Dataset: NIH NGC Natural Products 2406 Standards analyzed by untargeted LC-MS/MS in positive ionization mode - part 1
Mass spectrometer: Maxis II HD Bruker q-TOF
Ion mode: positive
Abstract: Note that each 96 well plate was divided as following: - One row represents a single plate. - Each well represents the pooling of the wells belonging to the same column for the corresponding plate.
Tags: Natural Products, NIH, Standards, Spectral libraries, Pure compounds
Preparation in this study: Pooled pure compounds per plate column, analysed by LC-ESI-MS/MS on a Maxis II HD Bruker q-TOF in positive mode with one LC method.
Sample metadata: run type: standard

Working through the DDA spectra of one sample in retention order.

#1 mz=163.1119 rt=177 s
strong (>30%): 107.0483 [C7H7O+ loss of C4H8] 105.0454
medium (5-30%): 108.0490 91.0548 [C7H7+ loss of C4H8O] 79.0535 [C6H7+ loss of C5H8O]
weak (<5%): 135.0807 [C9H11O+ loss of C2H4] 132.0901 120.0544 119.0501
What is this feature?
Composition C11H15O+; not identified further.

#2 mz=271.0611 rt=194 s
strong (>30%): 271.0605 [C15H11O5+ precursor]
medium (5-30%): 197.0602 [C13H9O2+ loss of C2H2O3] 153.0199 [C7H5O4+ loss of C8H6O] 105.0354 [C7H5O+ loss of C8H6O4]
weak (<5%): 242.0590 227.0810 215.0703 [C13H11O3+ loss of C2O2] 213.0503 207.0545 198.0656 187.0704 169.0690 165.0215 155.0573 152.9425 142.0717 141.0644 137.0186 125.0043 115.0555 [C9H7+ loss of C6H4O5] 107.0484 [C7H7O+ loss of C8H4O4] 103.0558 [C8H7+ loss of C7H4O5] 97.0203 95.0087 91.0426 85.0284 [C4H5O2+ loss of C11H6O3] 79.0214 77.0380 [C6H5+ loss of C9H6O5]
Which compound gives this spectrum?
Composition C15H11O5+; not identified further. Likely class: Flavonoids.

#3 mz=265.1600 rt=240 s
strong (>30%): 117.0699 [C9H9+ loss of C10H12O] 91.0544 [C7H7+ loss of C12H14O]
medium (5-30%): 161.0948 [C11H13O+ loss of C8H8] 143.0858 [C11H11+ loss of C8H10O] 128.0590 115.0510 105.0692 [C8H9+ loss of C11H12O]
weak (<5%): 265.1619 191.0917 181.0983 162.1005 156.0935 155.0848 155.0610 141.0712 131.0885 129.0672 118.0787 118.0629 106.0418 103.0534 95.0486 92.0570 92.0380 83.0511 79.0213
Identity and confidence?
Composition C19H21O+; not identified further.
Chance of each structure: 0.16 DAH-3-Keto-4-en, O=C(C=CCCc1ccccc1)CCc1ccccc1 as [M+H]+ | 0.03 5-hydroxy-1,7-diphenylheptan-3-one, O=C(CCc1ccccc1)CC(O)CCc1ccccc1 as [M+H-H2O]+ | 0.81 not listed

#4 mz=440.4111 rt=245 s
strong (>30%): 440.4136 [C27H54NO3+ precursor] 340.3200 [C21H42NO2+ loss of C6H12O] 283.2630 [C18H35O2+ loss of C9H19NO] 102.0911 [C5H12NO+]
medium (5-30%): 341.3225 300.2898 [C18H38NO2+ loss of C9H16O] 284.2669 283.2298 [C17H31O3+ loss of C10H23N] 105.0681 [C8H9+] 85.0649 [C5H9O+] 84.0823 [C5H10N+] 81.0721
weak (<5%): 422.4017 [C27H52NO2+ loss of H2O] 361.1442 285.2183 282.2763 257.1939 210.0688 185.0941 123.1131 119.0594 85.1006
Identity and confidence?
Ion C27H54NO3+, likely [M+H]+ of C27H53NO3; structure open.
Chance of each structure for C27H53NO3 [M+H]+: 0.20 CCCCCCCCCCCCCCCC(=O)OCCN1C(C)(C)CC(O)CC1(C)C (in silico) | 0.80 not listed
